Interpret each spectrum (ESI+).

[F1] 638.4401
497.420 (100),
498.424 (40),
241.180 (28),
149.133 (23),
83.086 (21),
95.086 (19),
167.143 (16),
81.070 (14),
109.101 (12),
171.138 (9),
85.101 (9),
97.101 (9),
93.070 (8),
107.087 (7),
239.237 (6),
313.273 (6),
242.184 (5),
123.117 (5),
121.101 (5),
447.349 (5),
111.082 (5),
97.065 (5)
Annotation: Ion formula C32H65NO9P+; adduct and structure open. Class: Glycerophospholipids. tR 5.6 min.
Peak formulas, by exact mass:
81.070 C6H9+
83.086 C6H11+
85.101 C6H13+
93.070 C7H9+
95.086 C7H11+
97.065 C6H9O+
97.101 C7H13+
109.101 C8H13+
121.101 C9H13+
123.117 C9H15+
149.133 C11H17+
167.143 C11H19O+
171.138 C10H19O2+
239.237 C16H31O+
241.180 C14H25O3+
313.273 C19H37O3+
497.420 C30H57O5+ loss of C2H8NO4P

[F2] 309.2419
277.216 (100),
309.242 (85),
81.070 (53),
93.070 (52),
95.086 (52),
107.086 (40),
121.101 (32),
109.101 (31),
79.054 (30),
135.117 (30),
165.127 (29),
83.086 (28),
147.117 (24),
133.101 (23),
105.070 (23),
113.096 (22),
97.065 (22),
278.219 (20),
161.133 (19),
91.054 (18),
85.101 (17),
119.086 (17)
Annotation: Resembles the [M+H]+ spectrum of FA 18:3;O (m/z 295.2268); the precursor differs by +CH2. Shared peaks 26, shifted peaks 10. That gives C19H32O3 ([M+H]+). Likely change: one more CH2 (methylated form or homolog). The link is tentative. tR 5.3 min.
Peak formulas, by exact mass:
79.054 C6H7+
81.070 C6H9+
83.086 C6H11+
85.101 C6H13+
91.054 C7H7+
93.070 C7H9+
95.086 C7H11+
97.065 C6H9O+
105.070 C8H9+
107.086 C8H11+
109.101 C8H13+
113.096 C7H13O+ loss of C12H20O2
119.086 C9H11+ loss of C10H22O3
121.101 C9H13+ loss of C10H20O3
133.101 C10H13+ loss of C9H20O3
135.117 C10H15+ loss of C9H18O3
147.117 C11H15+ loss of C8H18O3
161.133 C12H17+ loss of C7H16O3
165.127 C11H17O+ loss of C8H16O2
277.216 C18H29O2+ loss of CH4O
309.242 C19H33O3+ (precursor)

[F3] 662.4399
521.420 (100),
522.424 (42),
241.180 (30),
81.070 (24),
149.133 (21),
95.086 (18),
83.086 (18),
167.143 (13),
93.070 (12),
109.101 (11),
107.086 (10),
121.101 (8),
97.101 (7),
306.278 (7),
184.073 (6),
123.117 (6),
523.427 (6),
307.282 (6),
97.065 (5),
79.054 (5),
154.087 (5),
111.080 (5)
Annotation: Ion formula C34H65NO9P+; adduct and structure open. Class: Glycerophospholipids. tR 5.4 min.
Peak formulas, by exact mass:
79.054 C6H7+
81.070 C6H9+
83.086 C6H11+
93.070 C7H9+
95.086 C7H11+
97.065 C6H9O+
97.101 C7H13+
107.086 C8H11+
109.101 C8H13+
111.080 C7H11O+
121.101 C9H13+
123.117 C9H15+
149.133 C11H17+
154.087 C8H12NO2+
167.143 C11H19O+
184.073 C5H15NO4P+
241.180 C14H25O3+
306.278 C20H36NO+
521.420 C32H57O5+ loss of C2H8NO4P

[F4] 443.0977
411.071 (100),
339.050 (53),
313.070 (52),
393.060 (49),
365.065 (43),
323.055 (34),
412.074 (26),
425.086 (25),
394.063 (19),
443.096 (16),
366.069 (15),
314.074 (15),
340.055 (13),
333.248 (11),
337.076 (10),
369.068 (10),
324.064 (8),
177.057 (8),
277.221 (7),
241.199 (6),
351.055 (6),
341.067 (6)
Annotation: Ion C22H19O10+, likely [M+H]+ of C22H18O10; structure open. tR 4.2 min.
Peak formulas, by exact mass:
313.070 C17H13O6+ loss of C5H6O4
323.055 C18H11O6+ loss of C4H8O4
339.050 C18H11O7+ loss of C4H8O3
341.067 C18H13O7+ loss of C4H6O3
365.065 C20H13O7+ loss of C2H6O3
393.060 C21H13O8+ loss of CH6O2
411.071 C21H15O9+ loss of CH4O
425.086 C22H17O9+ loss of H2O
443.096 C22H19O10+ (precursor)

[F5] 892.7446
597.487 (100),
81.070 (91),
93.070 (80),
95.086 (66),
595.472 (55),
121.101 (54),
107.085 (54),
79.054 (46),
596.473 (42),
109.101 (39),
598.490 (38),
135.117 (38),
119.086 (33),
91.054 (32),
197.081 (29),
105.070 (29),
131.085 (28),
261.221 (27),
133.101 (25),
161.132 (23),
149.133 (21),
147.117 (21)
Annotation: Ion C57H98NO6+, likely [M+NH4]+ of C57H94O6; structure open. Class: Glycerolipids. tR 5.8 min.
Peak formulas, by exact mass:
79.054 C6H7+
81.070 C6H9+
91.054 C7H7+
93.070 C7H9+
95.086 C7H11+
105.070 C8H9+
107.085 C8H11+
109.101 C8H13+
119.086 C9H11+
121.101 C9H13+
131.085 C10H11+
133.101 C10H13+
135.117 C10H15+
147.117 C11H15+
149.133 C11H17+
161.132 C12H17+
197.081 C10H13O4+
261.221 C18H29O+
595.472 C39H63O4+
597.487 C39H65O4+

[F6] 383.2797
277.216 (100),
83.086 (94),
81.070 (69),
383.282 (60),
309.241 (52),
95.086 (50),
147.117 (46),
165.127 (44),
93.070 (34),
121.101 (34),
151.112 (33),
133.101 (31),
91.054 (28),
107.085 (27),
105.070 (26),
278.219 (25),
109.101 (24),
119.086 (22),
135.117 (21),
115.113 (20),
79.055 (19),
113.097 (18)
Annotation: Ion formula C22H39O5+; adduct and structure open. tR 4.6 min.
Peak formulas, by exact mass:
79.055 C6H7+
81.070 C6H9+
83.086 C6H11+
91.054 C7H7+
93.070 C7H9+
95.086 C7H11+
105.070 C8H9+
107.085 C8H11+
109.101 C8H13+
119.086 C9H11+
121.101 C9H13+
133.101 C10H13+
135.117 C10H15+
147.117 C11H15+
151.112 C10H15O+
165.127 C11H17O+
277.216 C18H29O2+ loss of C4H10O3
309.241 C19H33O3+ loss of C3H6O2
383.282 C22H39O5+ (precursor)

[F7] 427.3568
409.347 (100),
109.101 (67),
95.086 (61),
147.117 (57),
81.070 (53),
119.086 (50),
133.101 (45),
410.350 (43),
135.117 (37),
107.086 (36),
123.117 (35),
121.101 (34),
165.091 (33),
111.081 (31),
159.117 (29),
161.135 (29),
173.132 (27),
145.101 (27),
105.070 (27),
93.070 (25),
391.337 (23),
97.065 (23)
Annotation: Ion formula C29H47O2+; adduct and structure open. Class: Steroids and steroid derivatives. tR 5.9 min.
Peak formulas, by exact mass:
81.070 C6H9+
93.070 C7H9+
95.086 C7H11+
97.065 C6H9O+
105.070 C8H9+
107.086 C8H11+
109.101 C8H13+
111.081 C7H11O+
119.086 C9H11+
121.101 C9H13+
123.117 C9H15+
133.101 C10H13+
135.117 C10H15+
145.101 C11H13+
147.117 C11H15+
159.117 C12H15+
165.091 C10H13O2+
173.132 C13H17+
391.337 C29H43+ loss of 2 H2O
409.347 C29H45O+ loss of H2O

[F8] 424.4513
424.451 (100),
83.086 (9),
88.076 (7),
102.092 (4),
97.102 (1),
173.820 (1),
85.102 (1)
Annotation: Ion formula C28H58NO+; adduct and structure open. tR 6.3 min.
Peak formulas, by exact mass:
83.086 C6H11+
85.102 C6H13+
88.076 C4H10NO+
97.102 C7H13+
424.451 C28H58NO+ (precursor)
Candidates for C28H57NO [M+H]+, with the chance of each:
octacosanamide, CCCCCCCCCCCCCCCCCCCCCCCCCCCC(N)=O, p=0.46
other, p=0.54

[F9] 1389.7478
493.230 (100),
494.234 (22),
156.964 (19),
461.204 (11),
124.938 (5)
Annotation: No confident match or formula. tR 5.2 min.

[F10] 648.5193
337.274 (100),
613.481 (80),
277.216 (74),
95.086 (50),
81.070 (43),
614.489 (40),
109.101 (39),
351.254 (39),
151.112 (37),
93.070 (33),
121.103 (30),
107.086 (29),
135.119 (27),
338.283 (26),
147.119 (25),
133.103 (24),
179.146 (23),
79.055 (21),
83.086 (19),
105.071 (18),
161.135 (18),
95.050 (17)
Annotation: Ion formula C39H70NO6+; adduct and structure open. tR 6.4 min.
Peak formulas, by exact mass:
79.055 C6H7+
81.070 C6H9+
83.086 C6H11+
93.070 C7H9+
95.086 C7H11+
107.086 C8H11+
109.101 C8H13+
151.112 C10H15O+
277.216 C18H29O2+
337.274 C21H37O3+
338.283 C24H36N+
351.254 C21H35O4+
613.481 C39H65O5+ loss of H2O + NH3
614.489 C39H66O5+•

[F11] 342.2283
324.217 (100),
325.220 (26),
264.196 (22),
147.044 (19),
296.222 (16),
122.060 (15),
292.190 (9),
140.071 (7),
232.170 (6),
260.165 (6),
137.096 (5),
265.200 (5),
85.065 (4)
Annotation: Level 4: C18H31NO5 | [M+H]+. tR 4.0 min.
Peak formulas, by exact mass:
85.065 C5H9O+
122.060 C7H8NO+
137.096 C9H13O+
140.071 C7H10NO2+
147.044 C9H7O2+ loss of C9H25NO3
232.170 C15H22NO+ loss of C3H10O4
260.165 C16H22NO2+ loss of C2H10O3
264.196 C16H26NO2+ loss of C2H6O3
292.190 C17H26NO3+ loss of CH6O2
296.222 C17H30NO3+ loss of CH2O2
324.217 C18H30NO4+ loss of H2O

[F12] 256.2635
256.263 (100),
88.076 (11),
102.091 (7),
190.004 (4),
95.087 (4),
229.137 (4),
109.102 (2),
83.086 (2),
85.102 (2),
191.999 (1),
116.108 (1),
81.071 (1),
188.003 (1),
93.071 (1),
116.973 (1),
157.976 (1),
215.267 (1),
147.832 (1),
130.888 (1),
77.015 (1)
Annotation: Ion C16H34NO+, likely [M+H]+ of C16H33NO; structure open. tR 5.7 min.
Peak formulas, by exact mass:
81.071 C6H9+ loss of C10H25NO
83.086 C6H11+ loss of C10H23NO
85.102 C6H13+ loss of C10H21NO
88.076 C4H10NO+ loss of C12H24
93.071 C7H9+ loss of C9H25NO
102.091 C5H12NO+ loss of C11H22
109.102 C8H13+ loss of C8H21NO
256.263 C16H34NO+ (precursor)

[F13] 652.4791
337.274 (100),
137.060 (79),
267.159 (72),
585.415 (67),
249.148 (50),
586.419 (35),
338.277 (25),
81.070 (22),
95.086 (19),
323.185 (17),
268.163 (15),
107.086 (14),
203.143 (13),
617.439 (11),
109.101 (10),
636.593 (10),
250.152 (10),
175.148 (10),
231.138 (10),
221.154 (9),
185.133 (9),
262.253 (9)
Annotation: Ion C37H66NO8+, likely [M+NH4]+ of C37H62O8; structure open. tR 5.9 min.
Peak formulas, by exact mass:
81.070 C6H9+
95.086 C7H11+
107.086 C8H11+
109.101 C8H13+
137.060 C8H9O2+
175.148 C13H19+
185.133 C14H17+
203.143 C14H19O+
221.154 C14H21O2+
231.138 C15H19O2+
249.148 C15H21O3+
262.253 C18H32N+
267.159 C15H23O4+
323.185 C18H27O5+
337.274 C21H37O3+
585.415 C36H57O6+ loss of CH9NO2
617.439 C37H61O7+ loss of H2O + NH3

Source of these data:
Organism or sample type: Zea mays
MS platform: Q-Exactive
Study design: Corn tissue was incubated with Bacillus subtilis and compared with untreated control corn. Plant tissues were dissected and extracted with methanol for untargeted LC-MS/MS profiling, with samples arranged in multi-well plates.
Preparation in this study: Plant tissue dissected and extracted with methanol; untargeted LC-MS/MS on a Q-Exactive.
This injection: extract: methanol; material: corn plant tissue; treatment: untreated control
Title: Corn-Bacillus Interaction V
Tags: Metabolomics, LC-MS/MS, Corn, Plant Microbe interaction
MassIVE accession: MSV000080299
